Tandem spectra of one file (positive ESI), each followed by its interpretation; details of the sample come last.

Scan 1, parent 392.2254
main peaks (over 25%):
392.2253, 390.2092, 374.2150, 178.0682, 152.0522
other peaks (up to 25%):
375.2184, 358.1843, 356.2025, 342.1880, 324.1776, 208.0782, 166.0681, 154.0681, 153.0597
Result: Composition C22H34NO3S+; not identified further. tR 273 s.
Peak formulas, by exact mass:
  m/z 154.0681 C8H12NS+
  m/z 178.0682 C10H12NS+
  m/z 208.0782 C11H14NOS+ (loss of C11H20O2)
  m/z 324.1776 C21H26NS+ (loss of CH8O3)
  m/z 342.1880 C21H28NOS+ (loss of CH6O2)
  m/z 356.2025 C22H30NOS+ (loss of 2 H2O)
  m/z 358.1843 C21H28NO2S+ (loss of CH6O)
  m/z 374.2150 C22H32NO2S+ (loss of H2O)
  m/z 392.2253 C22H34NO3S+ (precursor)

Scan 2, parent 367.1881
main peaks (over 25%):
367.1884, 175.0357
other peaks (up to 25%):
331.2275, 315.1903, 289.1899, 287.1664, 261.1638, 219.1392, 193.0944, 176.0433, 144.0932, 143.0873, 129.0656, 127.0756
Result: Composition C21H28NaO4+; not identified further. This ion alone may not settle the call. tR 277 s.
Peak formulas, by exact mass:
  m/z 127.0756 C7H11O2+
  m/z 144.0932 C11H12+•
  m/z 175.0357 C8H8NaO3+ (loss of C13H20O)
  m/z 219.1392 C14H19O2+ (loss of C7H9NaO2)
  m/z 261.1638 C20H21+ (loss of CH7NaO4)
  m/z 367.1884 C21H28NaO4+ (precursor)

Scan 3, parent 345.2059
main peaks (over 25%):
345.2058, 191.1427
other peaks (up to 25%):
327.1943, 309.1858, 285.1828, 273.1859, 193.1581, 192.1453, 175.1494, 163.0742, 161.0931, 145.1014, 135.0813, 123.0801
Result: Composition C21H29O4+; not identified further. tR 278 s.
Peak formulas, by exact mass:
  m/z 123.0801 C8H11O+
  m/z 135.0813 C9H11O+
  m/z 145.1014 C11H13+
  m/z 163.0742 C10H11O2+ (loss of C11H18O2)
  m/z 191.1427 C13H19O+ (loss of C8H10O3)
  m/z 193.1581 C13H21O+ (loss of C8H8O3)
  m/z 273.1859 C18H25O2+ (loss of C3H4O2)
  m/z 285.1828 C19H25O2+ (loss of C2H4O2)
  m/z 309.1858 C21H25O2+ (loss of 2 H2O)
  m/z 327.1943 C21H27O3+ (loss of H2O)
  m/z 345.2058 C21H29O4+ (precursor)

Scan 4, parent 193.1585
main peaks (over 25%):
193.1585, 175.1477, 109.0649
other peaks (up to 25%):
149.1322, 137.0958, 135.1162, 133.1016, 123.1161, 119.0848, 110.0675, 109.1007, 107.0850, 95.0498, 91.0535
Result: Composition C13H21O+; not identified further. tR 298 s.
Chance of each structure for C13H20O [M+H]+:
  39% Ionone, CC(=O)C=CC1C(C)=CCCC1(C)C
  10% pseudoionone, CC(=O)C=CC=C(C)CCC=C(C)C
  4% 7-methyl-4-propan-2-yl-1,3,3a,4,5,7a-hexahydroinden-2-one, CC1=CCC(C(C)C)C2CC(=O)CC12
  47% none of these
Peak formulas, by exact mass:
  m/z 91.0535 C7H7+ (loss of C6H14O)
  m/z 95.0498 C6H7O+ (loss of C7H14)
  m/z 107.0850 C8H11+ (loss of C5H10O)
  m/z 109.0649 C7H9O+ (loss of C6H12)
  m/z 109.1007 C8H13+ (loss of C5H8O)
  m/z 119.0848 C9H11+ (loss of C4H10O)
  m/z 123.1161 C9H15+ (loss of C4H6O)
  m/z 133.1016 C10H13+ (loss of C3H8O)
  m/z 135.1162 C10H15+ (loss of C3H6O)
  m/z 137.0958 C9H13O+ (loss of C4H8)
  m/z 149.1322 C11H17+ (loss of C2H4O)
  m/z 175.1477 C13H19+ (loss of H2O)
  m/z 193.1585 C13H21O+ (precursor)

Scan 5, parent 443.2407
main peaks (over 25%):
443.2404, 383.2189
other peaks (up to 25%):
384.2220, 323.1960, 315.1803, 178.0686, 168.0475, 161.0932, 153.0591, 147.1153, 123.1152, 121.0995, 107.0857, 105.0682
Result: Composition C24H36NaO6+; not identified further. Class: Prenol lipids. tR 342 s.
Peak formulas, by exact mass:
  m/z 107.0857 C8H11+
  m/z 161.0932 C9H14NaO+
  m/z 315.1803 C16H27O6+ (loss of C8H9Na)
  m/z 323.1960 C20H28NaO2+ (loss of C4H8O4)
  m/z 383.2189 C22H32NaO4+ (loss of C2H4O2)
  m/z 443.2404 C24H36NaO6+ (precursor)

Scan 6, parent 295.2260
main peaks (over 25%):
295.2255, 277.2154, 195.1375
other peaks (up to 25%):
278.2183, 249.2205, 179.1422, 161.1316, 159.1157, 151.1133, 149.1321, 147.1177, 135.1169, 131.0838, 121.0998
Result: Composition C18H31O3+; not identified further. tR 342 s.
Peak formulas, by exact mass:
  m/z 135.1169 C10H15+ (loss of C8H16O3)
  m/z 147.1177 C11H15+ (loss of C7H16O3)
  m/z 149.1321 C11H17+ (loss of C7H14O3)
  m/z 159.1157 C12H15+ (loss of C6H16O3)
  m/z 161.1316 C12H17+ (loss of C6H14O3)
  m/z 179.1422 C12H19O+ (loss of C6H12O2)
  m/z 195.1375 C12H19O2+ (loss of C6H12O)
  m/z 249.2205 C17H29O+ (loss of CH2O2)
  m/z 277.2154 C18H29O2+ (loss of H2O)
  m/z 295.2255 C18H31O3+ (precursor)

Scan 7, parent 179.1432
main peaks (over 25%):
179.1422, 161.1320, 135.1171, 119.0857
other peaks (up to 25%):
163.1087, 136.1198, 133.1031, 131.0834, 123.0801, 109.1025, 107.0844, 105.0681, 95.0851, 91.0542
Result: Composition C12H19O+; not identified further. Possibly formed in the source. tR 347 s.
Peak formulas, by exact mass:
  m/z 91.0542 C7H7+ (loss of C5H12O)
  m/z 95.0851 C7H11+ (loss of C5H8O)
  m/z 107.0844 C8H11+ (loss of C4H8O)
  m/z 119.0857 C9H11+ (loss of C3H8O)
  m/z 123.0801 C8H11O+ (loss of C4H8)
  m/z 135.1171 C10H15+ (loss of C2H4O)
  m/z 161.1320 C12H17+ (loss of H2O)
  m/z 179.1422 C12H19O+ (precursor)

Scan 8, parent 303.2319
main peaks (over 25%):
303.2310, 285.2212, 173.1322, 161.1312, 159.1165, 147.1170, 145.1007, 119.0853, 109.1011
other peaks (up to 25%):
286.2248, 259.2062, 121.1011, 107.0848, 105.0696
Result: Composition C20H31O2+; not identified further. tR 349 s.
Peak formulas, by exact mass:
  m/z 105.0696 C8H9+ (loss of C12H22O2)
  m/z 107.0848 C8H11+ (loss of C12H20O2)
  m/z 109.1011 C8H13+ (loss of C12H18O2)
  m/z 119.0853 C9H11+ (loss of C11H20O2)
  m/z 121.1011 C9H13+ (loss of C11H18O2)
  m/z 145.1007 C11H13+ (loss of C9H18O2)
  m/z 147.1170 C11H15+ (loss of C9H16O2)
  m/z 159.1165 C12H15+ (loss of C8H16O2)
  m/z 173.1322 C13H17+ (loss of C7H14O2)
  m/z 259.2062 C18H27O+ (loss of C2H4O)
  m/z 285.2212 C20H29O+ (loss of H2O)
  m/z 303.2310 C20H31O2+ (precursor)

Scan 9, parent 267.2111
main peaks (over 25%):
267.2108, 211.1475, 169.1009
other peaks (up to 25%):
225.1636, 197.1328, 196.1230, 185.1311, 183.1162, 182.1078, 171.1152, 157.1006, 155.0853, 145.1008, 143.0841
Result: Composition C20H27+; not identified further. tR 355 s.
Peak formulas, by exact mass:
  m/z 145.1008 C11H13+ (loss of C9H14)
  m/z 155.0853 C12H11+ (loss of C8H16)
  m/z 157.1006 C12H13+ (loss of C8H14)
  m/z 169.1009 C13H13+ (loss of C7H14)
  m/z 182.1078 C14H14+•
  m/z 183.1162 C14H15+ (loss of C6H12)
  m/z 185.1311 C14H17+ (loss of C6H10)
  m/z 197.1328 C15H17+ (loss of C5H10)
  m/z 211.1475 C16H19+ (loss of C4H8)
  m/z 225.1636 C17H21+ (loss of C3H6)
  m/z 267.2108 C20H27+ (precursor)

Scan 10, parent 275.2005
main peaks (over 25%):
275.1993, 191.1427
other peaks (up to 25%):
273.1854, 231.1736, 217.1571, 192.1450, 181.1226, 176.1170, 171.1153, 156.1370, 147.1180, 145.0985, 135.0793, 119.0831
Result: Composition C18H27O2+; not identified further. tR 363 s.
Peak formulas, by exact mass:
  m/z 135.0793 C9H11O+ (loss of C9H16O)
  m/z 181.1226 C11H17O2+ (loss of C7H10)
  m/z 191.1427 C13H19O+ (loss of C5H8O)
  m/z 217.1571 C15H21O+ (loss of C3H6O)
  m/z 231.1736 C16H23O+ (loss of C2H4O)
  m/z 275.1993 C18H27O2+ (precursor)

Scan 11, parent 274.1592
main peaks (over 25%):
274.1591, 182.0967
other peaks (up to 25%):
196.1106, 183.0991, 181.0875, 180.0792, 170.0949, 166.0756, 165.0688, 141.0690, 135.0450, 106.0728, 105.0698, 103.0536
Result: Likely formula C20H19N ([M+H]+, ion C20H20N+). tR 414 s.
Peak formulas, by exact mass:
  m/z 105.0698 C8H9+ (loss of C12H11N)
  m/z 165.0688 C13H9+ (loss of C7H11N)
  m/z 182.0967 C13H12N+ (loss of C7H8)
  m/z 274.1591 C20H20N+ (precursor)

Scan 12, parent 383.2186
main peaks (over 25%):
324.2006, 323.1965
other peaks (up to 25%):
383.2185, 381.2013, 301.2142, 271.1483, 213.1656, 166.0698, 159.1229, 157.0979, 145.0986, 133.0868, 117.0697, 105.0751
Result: Likely formula C22H32O4 ([M+Na]+, ion C22H32NaO4+). Class: Prenol lipids. tR 436 s.
Chance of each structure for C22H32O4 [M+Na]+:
  40% C=CC1(C)CC2=CCC3C(C)(C(=O)O)CCCC3(C)C2CC1OC(C)=O
  4% 12-Acetoxyabietic acid, CC(=O)OC1CC2C(=CCC3C(C)(C(=O)O)CCCC23C)C=C1C(C)C
  56% none of these
Peak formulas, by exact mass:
  m/z 117.0697 C9H9+
  m/z 323.1965 C20H28NaO2+ (loss of C2H4O2)
  m/z 383.2185 C22H32NaO4+ (precursor)

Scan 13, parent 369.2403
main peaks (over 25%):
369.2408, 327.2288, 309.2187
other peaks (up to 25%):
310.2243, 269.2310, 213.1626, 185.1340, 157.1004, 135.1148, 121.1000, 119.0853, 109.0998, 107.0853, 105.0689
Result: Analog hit: 6-acetyloxy-7-ethenyl-1,4a,7-trimethyl-3,4,4b,5,6,8,10,10a-octahydro-2H-phenanthrene-1-carboxylic acid | C=CC1(C)CC2=CCC3C(C)(C(=O)O)CCCC3(C)C2CC1OC(C)=O | [M+Na]+ | delta -13.9793 | +H2 -O. Ion C22H34NaO3+, neutral C22H34O3. The link is tentative. tR 450 s.
Peak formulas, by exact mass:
  m/z 105.0689 C8H9+
  m/z 107.0853 C8H11+
  m/z 119.0853 C9H11+
  m/z 157.1004 C12H13+
  m/z 309.2187 C20H30NaO+ (loss of C2H4O2)
  m/z 327.2288 C20H32NaO2+ (loss of C2H2O)
  m/z 369.2408 C22H34NaO3+ (precursor)

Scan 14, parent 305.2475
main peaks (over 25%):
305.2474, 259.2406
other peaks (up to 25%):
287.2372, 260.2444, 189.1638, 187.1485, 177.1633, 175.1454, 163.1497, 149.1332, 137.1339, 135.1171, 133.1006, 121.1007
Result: Composition C20H33O2+; not identified further. tR 451 s.
Peak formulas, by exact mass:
  m/z 121.1007 C9H13+ (loss of C11H20O2)
  m/z 133.1006 C10H13+ (loss of C10H20O2)
  m/z 135.1171 C10H15+ (loss of C10H18O2)
  m/z 149.1332 C11H17+ (loss of C9H16O2)
  m/z 177.1633 C13H21+ (loss of C7H12O2)
  m/z 187.1485 C14H19+ (loss of C6H14O2)
  m/z 189.1638 C14H21+ (loss of C6H12O2)
  m/z 259.2406 C19H31+ (loss of CH2O2)
  m/z 287.2372 C20H31O+ (loss of H2O)
  m/z 305.2474 C20H33O2+ (precursor)

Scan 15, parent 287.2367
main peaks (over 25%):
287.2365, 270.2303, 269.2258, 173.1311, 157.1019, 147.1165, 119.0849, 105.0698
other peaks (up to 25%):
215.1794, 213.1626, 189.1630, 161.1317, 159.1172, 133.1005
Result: Composition C20H31O+; not identified further. tR 451 s.
Peak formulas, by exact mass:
  m/z 105.0698 C8H9+ (loss of C12H22O)
  m/z 119.0849 C9H11+ (loss of C11H20O)
  m/z 133.1005 C10H13+ (loss of C10H18O)
  m/z 147.1165 C11H15+ (loss of C9H16O)
  m/z 157.1019 C12H13+ (loss of C8H18O)
  m/z 159.1172 C12H15+ (loss of C8H16O)
  m/z 161.1317 C12H17+ (loss of C8H14O)
  m/z 189.1630 C14H21+ (loss of C6H10O)
  m/z 213.1626 C16H21+ (loss of C4H10O)
  m/z 215.1794 C16H23+ (loss of C4H8O)
  m/z 269.2258 C20H29+ (loss of H2O)
  m/z 287.2365 C20H31O+ (precursor)

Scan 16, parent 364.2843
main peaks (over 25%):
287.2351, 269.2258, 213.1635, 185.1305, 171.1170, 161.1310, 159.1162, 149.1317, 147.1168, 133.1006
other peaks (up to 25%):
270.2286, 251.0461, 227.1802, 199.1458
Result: Composition C22H38NO3+; not identified further. tR 452 s.
Peak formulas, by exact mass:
  m/z 133.1006 C10H13+
  m/z 147.1168 C11H15+
  m/z 149.1317 C11H17+
  m/z 159.1162 C12H15+
  m/z 171.1170 C13H15+ (loss of C9H23NO3)
  m/z 269.2258 C20H29+ (loss of C2H9NO3)
  m/z 287.2351 C20H31O+ (loss of C2H7NO2)

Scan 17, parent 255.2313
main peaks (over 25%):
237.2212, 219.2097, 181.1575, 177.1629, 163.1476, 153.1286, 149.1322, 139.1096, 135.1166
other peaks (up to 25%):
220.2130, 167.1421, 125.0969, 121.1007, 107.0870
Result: Composition C16H31O2+; not identified further. tR 468 s.
Peak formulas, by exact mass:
  m/z 121.1007 C9H13+ (loss of C7H18O2)
  m/z 125.0969 C8H13O+ (loss of C8H18O)
  m/z 135.1166 C10H15+ (loss of C6H16O2)
  m/z 167.1421 C11H19O+ (loss of C5H12O)
  m/z 177.1629 C13H21+ (loss of C3H10O2)
  m/z 181.1575 C12H21O+ (loss of C4H10O)
  m/z 219.2097 C16H27+ (loss of 2 H2O)
  m/z 237.2212 C16H29O+ (loss of H2O)

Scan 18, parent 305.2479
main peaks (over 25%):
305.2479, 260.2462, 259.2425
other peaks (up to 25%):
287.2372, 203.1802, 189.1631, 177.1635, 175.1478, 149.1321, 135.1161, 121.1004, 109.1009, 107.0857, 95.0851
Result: Likely formula C20H32O2 ([M+H]+, ion C20H33O2+). tR 486 s.
Chance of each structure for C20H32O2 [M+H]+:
  15% 8-Abietenic acid, CC(C)C1CCC2=C(CCC3C(C)(C(=O)O)CCCC23C)C1
  10% Copalic acid, C=C1CCC2C(C)(C)CCCC2(C)C1CCC(C)=CC(=O)O
  4% Dihydroisopimaric acid, CCC1(C)CCC2C(=CCC3C(C)(C(=O)O)CCCC23C)C1
  71% none of these
Peak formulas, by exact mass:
  m/z 95.0851 C7H11+
  m/z 107.0857 C8H11+ (loss of C12H22O2)
  m/z 109.1009 C8H13+ (loss of C12H20O2)
  m/z 121.1004 C9H13+ (loss of C11H20O2)
  m/z 135.1161 C10H15+ (loss of C10H18O2)
  m/z 149.1321 C11H17+ (loss of C9H16O2)
  m/z 175.1478 C13H19+ (loss of C7H14O2)
  m/z 177.1635 C13H21+ (loss of C7H12O2)
  m/z 189.1631 C14H21+ (loss of C6H12O2)
  m/z 203.1802 C15H23+ (loss of C5H10O2)
  m/z 259.2425 C19H31+ (loss of CH2O2)
  m/z 287.2372 C20H31O+ (loss of H2O)
  m/z 305.2479 C20H33O2+ (precursor)

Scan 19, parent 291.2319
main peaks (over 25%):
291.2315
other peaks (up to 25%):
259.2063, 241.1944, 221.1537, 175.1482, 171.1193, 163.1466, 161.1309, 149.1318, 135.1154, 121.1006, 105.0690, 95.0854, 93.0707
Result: Composition C19H31O2+; not identified further. tR 509 s.
Peak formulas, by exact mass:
  m/z 93.0707 C7H9+ (loss of C12H22O2)
  m/z 95.0854 C7H11+ (loss of C12H20O2)
  m/z 105.0690 C8H9+ (loss of C11H22O2)
  m/z 121.1006 C9H13+ (loss of C10H18O2)
  m/z 149.1318 C11H17+ (loss of C8H14O2)
  m/z 175.1482 C13H19+ (loss of C6H12O2)
  m/z 221.1537 C14H21O2+ (loss of C5H10)
  m/z 241.1944 C18H25+ (loss of CH6O2)
  m/z 259.2063 C18H27O+ (loss of CH4O)
  m/z 291.2315 C19H31O2+ (precursor)

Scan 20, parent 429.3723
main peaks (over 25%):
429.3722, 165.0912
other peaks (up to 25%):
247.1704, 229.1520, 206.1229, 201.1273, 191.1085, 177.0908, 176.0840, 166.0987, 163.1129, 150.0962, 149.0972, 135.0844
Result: Composition C29H49O2+; not identified further. tR 673 s.
Peak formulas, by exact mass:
  m/z 165.0912 C10H13O2+
  m/z 166.0987 C10H14O2+•
  m/z 176.0840 C11H12O2+•
  m/z 177.0908 C11H13O2+
  m/z 201.1273 C14H17O+
  m/z 247.1704 C16H23O2+ (loss of C13H26)
  m/z 429.3722 C29H49O2+ (precursor)

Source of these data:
Organism: Cyanobacteria
Instrument: maXis
Dataset: Cyanobacteria Plate 32 33 34
Tags: cyanobacterial extracts
